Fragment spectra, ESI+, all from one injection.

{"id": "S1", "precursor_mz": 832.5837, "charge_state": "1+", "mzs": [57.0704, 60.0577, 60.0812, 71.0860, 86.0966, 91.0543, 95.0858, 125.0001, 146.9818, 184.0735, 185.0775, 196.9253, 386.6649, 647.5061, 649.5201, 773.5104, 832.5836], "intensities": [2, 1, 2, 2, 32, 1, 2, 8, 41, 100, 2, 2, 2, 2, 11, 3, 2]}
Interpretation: Ion C48H83NO8P+, likely [M+H]+ of C48H82NO8P; structure open. Likely class: Glycerophospholipids. It comes off at 8.2 min.
Fragment ions: 832.5836 C48H83NO8P+ (precursor); 184.0735 C5H15NO4P+; 125.0001 C2H6O4P+; 86.0966 C5H12N+

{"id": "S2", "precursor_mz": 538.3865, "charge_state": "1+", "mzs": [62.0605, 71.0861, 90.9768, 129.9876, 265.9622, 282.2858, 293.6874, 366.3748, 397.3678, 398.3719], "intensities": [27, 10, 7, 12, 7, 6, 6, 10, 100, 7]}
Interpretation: [M+H]+ of LPE 22:0, C27H56NO7P (rule-based lipid annotation). Branching and the place of the chain on the backbone are not determined. It comes off at 8.2 min.
Fragment ions: 397.3678 C25H49O3+ (loss of C2H8NO4P); 366.3748 C24H48NO+ (loss of C3H9O6P); 71.0861 C5H11+; 62.0605 C2H8NO+

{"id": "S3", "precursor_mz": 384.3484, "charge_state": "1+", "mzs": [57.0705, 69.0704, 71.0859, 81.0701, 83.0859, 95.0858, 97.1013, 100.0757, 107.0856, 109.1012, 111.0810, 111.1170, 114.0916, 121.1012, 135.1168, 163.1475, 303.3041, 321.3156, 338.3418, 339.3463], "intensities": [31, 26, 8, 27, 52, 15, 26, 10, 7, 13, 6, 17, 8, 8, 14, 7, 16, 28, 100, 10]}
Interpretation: Ion C23H46NO3+, likely [M+H]+ of C23H45NO3; structure open. It comes off at 8.3 min.
Chance of each structure for C23H45NO3 [M+H]+: 23-amino-23-oxotricosanoic acid, NC(=O)CCCCCCCCCCCCCCCCCCCCCC(=O)O (0.14); something else (0.86)
Fragment ions: 338.3418 C22H44NO+ (loss of CH2O2); 321.3156 C22H41O+ (loss of CH5NO2); 303.3041 C22H39+ (loss of CH7NO3); 163.1475 C12H19+; 135.1168 C10H15+; 121.1012 C9H13+; 114.0916 C6H12NO+; 111.1170 C8H15+; 111.0810 C7H11O+; 109.1012 C8H13+; 107.0856 C8H11+; 100.0757 C5H10NO+; 97.1013 C7H13+; 95.0858 C7H11+; 83.0859 C6H11+; 81.0701 C6H9+; 71.0859 C5H11+; 69.0704 C5H9+; 57.0705 C4H9+

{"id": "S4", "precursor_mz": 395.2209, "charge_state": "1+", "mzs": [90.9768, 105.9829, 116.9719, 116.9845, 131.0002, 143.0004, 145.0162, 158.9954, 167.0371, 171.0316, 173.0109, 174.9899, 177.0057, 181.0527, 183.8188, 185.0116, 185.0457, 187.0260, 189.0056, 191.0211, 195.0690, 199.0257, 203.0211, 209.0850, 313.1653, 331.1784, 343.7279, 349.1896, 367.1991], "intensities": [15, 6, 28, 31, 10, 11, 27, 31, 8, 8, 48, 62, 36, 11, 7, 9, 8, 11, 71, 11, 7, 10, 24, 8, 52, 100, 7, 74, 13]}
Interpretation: Unknown. It comes off at 8.2 min.

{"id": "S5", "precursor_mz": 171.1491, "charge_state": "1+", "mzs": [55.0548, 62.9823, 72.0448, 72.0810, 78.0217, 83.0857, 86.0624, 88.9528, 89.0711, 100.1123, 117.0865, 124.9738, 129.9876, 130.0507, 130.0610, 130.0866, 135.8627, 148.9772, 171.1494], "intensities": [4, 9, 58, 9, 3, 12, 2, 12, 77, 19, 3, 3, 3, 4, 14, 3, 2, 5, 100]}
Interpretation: Ion C9H19N2O+, likely [M+H]+ of C9H18N2O; structure open. It comes off at 8.2 min.
Fragment ions: 171.1494 C9H19N2O+ (precursor); 100.1123 C6H14N+ (loss of C3H5NO); 89.0711 C3H9N2O+ (loss of C6H10); 83.0857 C6H11+ (loss of C3H8N2O); 72.0810 C4H10N+ (loss of C5H9NO); 72.0448 C3H6NO+ (loss of C6H13N); 55.0548 C4H7+ (loss of C5H12N2O)
